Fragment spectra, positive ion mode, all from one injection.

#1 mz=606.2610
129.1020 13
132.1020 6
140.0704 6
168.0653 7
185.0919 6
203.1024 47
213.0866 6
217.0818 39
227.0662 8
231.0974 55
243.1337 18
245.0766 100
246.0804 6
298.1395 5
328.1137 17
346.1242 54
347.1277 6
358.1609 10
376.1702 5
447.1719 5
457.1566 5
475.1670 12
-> C24H40N5O13+; most likely C24H39N5O13 as [M+H]+. No structure assigned. Class: Carboxylic acids and derivatives. (p = 0.98). It comes off at 1.7 min.
Chance of each structure for C24H39N5O13 [M+H]+: 0.06 CCC(C)C(NC(=O)C(CCC(=O)O)NC(=O)C(CC(=O)O)NC(=O)C(CCC(=O)O)NC(=O)C(N)C(C)O)C(=O)O (in silico) | 0.04 CC(C)CC(NC(=O)C(CCC(=O)O)NC(=O)C(CC(=O)O)NC(=O)C(CCC(=O)O)NC(=O)C(N)C(C)O)C(=O)O (in silico) | 0.90 other

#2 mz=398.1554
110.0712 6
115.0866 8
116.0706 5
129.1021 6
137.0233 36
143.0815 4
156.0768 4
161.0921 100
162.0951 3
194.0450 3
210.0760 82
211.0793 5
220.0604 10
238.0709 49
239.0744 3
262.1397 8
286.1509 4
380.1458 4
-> C17H24N3O8+; most likely C17H23N3O8 as [M+H]+. No structure assigned. Class: Carboxylic acids and derivatives. (p = 0.98). It comes off at 1.8 min.

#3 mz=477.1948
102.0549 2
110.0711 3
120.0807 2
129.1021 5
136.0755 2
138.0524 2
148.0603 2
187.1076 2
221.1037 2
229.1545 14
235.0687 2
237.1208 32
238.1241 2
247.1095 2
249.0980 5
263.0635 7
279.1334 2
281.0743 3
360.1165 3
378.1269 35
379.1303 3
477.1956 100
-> C20H30N4NaO8+; most likely C20H30N4O8 as [M+Na]+. No structure assigned. Class: Polypeptides. (p = 0.98). It comes off at 1.8 min.
Chance of each structure for C20H30N4O8 [M+Na]+: 0.17 CC(C)C(NC(=O)C1CCCN1C(=O)C(CCC(=O)O)NC(=O)C1CCC(=O)N1)C(=O)O (in silico) | 0.83 other

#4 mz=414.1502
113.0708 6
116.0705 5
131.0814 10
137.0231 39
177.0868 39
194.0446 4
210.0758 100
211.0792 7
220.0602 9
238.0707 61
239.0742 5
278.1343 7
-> C17H24N3O9+; most likely C17H23N3O9 as [M+H]+. No structure assigned. Class: Carboxylic acids and derivatives. (p = 0.99). It comes off at 1.8 min.
Chance of each structure for C17H23N3O9 [M+H]+: 0.43 CC(O)C(NC(=O)c1cccc(O)c1O)C(=O)NC(CCCN(O)C=O)C(=O)O | 0.57 other

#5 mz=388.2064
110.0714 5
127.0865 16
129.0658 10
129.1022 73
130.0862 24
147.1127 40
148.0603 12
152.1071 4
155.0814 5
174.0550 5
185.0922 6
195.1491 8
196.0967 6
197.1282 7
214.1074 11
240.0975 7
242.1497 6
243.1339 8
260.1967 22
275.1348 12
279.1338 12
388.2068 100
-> C17H30N3O7+; most likely C17H29N3O7 as [M+H]+. No structure assigned. (p = 0.91). It comes off at 1.8 min.

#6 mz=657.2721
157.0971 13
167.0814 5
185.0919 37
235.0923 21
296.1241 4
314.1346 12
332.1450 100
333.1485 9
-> Fragment formulas: 235.0923 C8H15N2O6+, 185.0919 C8H13N2O3+. The ion is C27H41N6O13+. Class: Peptidomimetics. (p = 0.96). It comes off at 1.9 min.

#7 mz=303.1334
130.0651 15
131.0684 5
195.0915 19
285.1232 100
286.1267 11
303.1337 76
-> Main product ions: 285.1232 C16H17N2O3+, 195.0915 C13H11N2+, 130.0651 C9H8N+. The ion is C16H19N2O4+. (p = 0.99). It comes off at 1.9 min.
Chance of each structure for C16H18N2O4 [M+H]+: 0.39 Aspergillspin B, OCC(O)C(O)CC(O)c1nccc2c1[nH]c1ccccc12 | 0.61 other

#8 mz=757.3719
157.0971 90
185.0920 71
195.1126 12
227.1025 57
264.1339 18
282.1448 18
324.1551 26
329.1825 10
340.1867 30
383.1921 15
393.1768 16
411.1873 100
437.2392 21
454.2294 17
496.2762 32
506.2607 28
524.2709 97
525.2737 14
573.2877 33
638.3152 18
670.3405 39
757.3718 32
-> Main product ions: 185.0920 C8H13N2O3+, 157.0971 C7H13N2O2+. C32H53N8O13+; most likely C32H52N8O13 as [M+H]+. No structure assigned. Class: Polypeptides. (p = 0.97). It comes off at 2.0 min.

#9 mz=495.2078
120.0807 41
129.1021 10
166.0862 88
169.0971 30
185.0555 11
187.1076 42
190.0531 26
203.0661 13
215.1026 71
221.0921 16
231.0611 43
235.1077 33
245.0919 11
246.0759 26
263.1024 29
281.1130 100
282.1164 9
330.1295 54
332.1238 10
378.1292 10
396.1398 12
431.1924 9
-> Peaks explained: 330.1295 C13H20N3O7+, 281.1130 C13H17N2O5+, 231.0611 C8H11N2O6+, 215.1026 C9H15N2O4+, 187.1076 C8H15N2O3+, 166.0862 C9H12NO2+. C22H31N4O9+; most likely C22H30N4O9 as [M+H]+. No structure assigned. Class: Polypeptides. (p = 1.00). It comes off at 2.0 min.
Chance of each structure for C22H30N4O9 [M+H]+: 0.16 CC(C)C(N)C(=O)NC(CC(=O)O)C(=O)NC(CC(=O)O)C(=O)NC(Cc1ccccc1)C(=O)O (in silico) | 0.84 other

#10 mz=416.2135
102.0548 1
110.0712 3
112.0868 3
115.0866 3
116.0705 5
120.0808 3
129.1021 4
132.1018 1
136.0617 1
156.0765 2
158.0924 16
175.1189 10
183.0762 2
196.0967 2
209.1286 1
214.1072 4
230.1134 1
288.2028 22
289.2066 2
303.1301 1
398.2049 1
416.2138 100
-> C17H30N5O7+; most likely C17H29N5O7 as [M+H]+. No structure assigned. (p = 0.92). It comes off at 2.0 min.

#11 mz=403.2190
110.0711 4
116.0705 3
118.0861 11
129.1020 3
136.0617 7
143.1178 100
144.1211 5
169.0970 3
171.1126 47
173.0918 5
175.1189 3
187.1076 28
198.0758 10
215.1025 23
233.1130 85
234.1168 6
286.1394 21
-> Fragment formulas: 233.1130 C9H17N2O5+, 171.1126 C8H15N2O2+, 143.1178 C7H15N2O+. C17H31N4O7+; most likely C17H30N4O7 as [M+H]+. No structure assigned. Class: Polypeptides. (p = 0.95). It comes off at 2.0 min.

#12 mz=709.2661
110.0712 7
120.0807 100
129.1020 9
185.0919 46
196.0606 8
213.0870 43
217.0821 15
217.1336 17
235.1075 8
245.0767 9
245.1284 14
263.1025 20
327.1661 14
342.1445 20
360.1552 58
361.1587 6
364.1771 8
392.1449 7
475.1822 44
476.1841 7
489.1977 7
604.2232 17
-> C30H41N6O14+; most likely C30H40N6O14 as [M+H]+. No structure assigned. Class: Polypeptides. (p = 0.98). It comes off at 2.1 min.

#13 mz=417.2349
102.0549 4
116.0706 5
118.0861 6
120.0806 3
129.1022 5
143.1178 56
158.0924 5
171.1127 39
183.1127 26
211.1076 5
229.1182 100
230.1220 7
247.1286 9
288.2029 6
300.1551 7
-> C18H33N4O7+; most likely C18H32N4O7 as [M+H]+. No structure assigned. (p = 0.96). It comes off at 2.1 min.

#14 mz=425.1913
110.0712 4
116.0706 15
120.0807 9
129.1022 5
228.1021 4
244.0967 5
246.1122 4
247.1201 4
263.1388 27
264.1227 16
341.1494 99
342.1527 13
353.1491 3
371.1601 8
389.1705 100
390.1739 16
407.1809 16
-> C20H29N2O8+; most likely C20H28N2O8 as [M+H]+. No structure assigned. Class: Carboxylic acids and derivatives. (p = 0.98). It comes off at 2.1 min.
Chance of each structure for C20H28N2O8 [M+H]+: 0.16 O=C(CNC(Cc1ccccc1)C(=O)N1CCCC1C(=O)O)C(O)C(O)C(O)CO (in silico) | 0.03 O=C(O)C1CCCN1C(=O)C(Cc1ccccc1)NCC1(O)OC(CO)C(O)C1O (in silico) | 0.81 other

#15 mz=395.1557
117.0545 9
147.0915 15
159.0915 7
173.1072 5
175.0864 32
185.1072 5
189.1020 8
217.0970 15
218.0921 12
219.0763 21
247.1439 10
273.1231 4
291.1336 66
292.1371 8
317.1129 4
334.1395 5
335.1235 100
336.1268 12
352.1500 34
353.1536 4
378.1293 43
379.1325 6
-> The ion is C17H23N4O7+. (p = 0.93). It comes off at 2.2 min.

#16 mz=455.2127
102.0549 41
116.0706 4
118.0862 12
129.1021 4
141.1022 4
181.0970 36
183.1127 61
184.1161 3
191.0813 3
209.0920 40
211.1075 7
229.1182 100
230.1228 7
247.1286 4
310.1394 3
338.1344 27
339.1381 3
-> The ion is C20H31N4O8+. (p = 0.93). It comes off at 2.2 min.

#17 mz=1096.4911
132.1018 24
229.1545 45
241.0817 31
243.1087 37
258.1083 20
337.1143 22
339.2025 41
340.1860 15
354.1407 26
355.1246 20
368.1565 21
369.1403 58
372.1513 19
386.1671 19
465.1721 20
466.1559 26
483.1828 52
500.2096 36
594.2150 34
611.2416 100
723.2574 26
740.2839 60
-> No confident match or formula. It comes off at 2.2 min.

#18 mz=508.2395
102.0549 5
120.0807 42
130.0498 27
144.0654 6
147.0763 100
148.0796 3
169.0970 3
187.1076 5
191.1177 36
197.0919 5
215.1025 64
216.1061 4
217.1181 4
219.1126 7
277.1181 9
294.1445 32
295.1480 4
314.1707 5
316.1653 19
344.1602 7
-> Assigned ions: 215.1025 C9H15N2O4+, 191.1177 C11H15N2O+, 147.0763 C5H11N2O3+, 120.0807 C8H10N+. C23H34N5O8+; most likely C23H33N5O8 as [M+H]+. No structure assigned. Class: Polypeptides. (p = 1.00). It comes off at 2.2 min.

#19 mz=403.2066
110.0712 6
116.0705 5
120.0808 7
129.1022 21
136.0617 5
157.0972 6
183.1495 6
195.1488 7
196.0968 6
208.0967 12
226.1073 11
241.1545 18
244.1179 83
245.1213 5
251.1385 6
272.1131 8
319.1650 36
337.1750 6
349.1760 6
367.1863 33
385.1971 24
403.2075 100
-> C18H31N2O8+; most likely C18H30N2O8 as [M+H]+. No structure assigned. Class: Carboxylic acids and derivatives. (p = 0.91). It comes off at 2.2 min.

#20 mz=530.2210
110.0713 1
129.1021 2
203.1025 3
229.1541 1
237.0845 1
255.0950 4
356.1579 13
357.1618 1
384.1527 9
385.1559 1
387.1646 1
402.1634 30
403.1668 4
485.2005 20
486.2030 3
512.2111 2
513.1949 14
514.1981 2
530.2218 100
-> C23H33N5NaO8+; most likely C23H33N5O8 as [M+Na]+. No structure assigned. Another ion of the same compound would help confirm this. (p = 0.93). It comes off at 2.2 min.

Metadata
Source: Streptomyces sp.
Instrument: Q Exactive
Medium: ISP-2 agar
Time: 14 days
Material: culture extract
Method: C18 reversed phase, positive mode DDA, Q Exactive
Extract: methanol
Study: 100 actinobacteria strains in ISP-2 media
